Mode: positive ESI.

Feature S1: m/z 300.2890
57.071/30 C4H9+
60.081/25
69.069/28
81.069/14 C6H9+
83.086/21 C6H11+
85.065/20 C5H9O+
93.069/10 C7H9+
95.085/25 C7H11+
97.100/10
109.100/18 C8H13+
123.117/12 C9H15+
135.114/22
247.242/17 C18H31+ (loss of 2 H2O + NH3)
283.264/100 C18H35O2+ (loss of NH3)
Interpretation: The ion is C18H38NO2+. It comes off at 16.4 min.

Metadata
Mass spectrometer: 6545 Q-TOF LC/MS
Run type: blank
Data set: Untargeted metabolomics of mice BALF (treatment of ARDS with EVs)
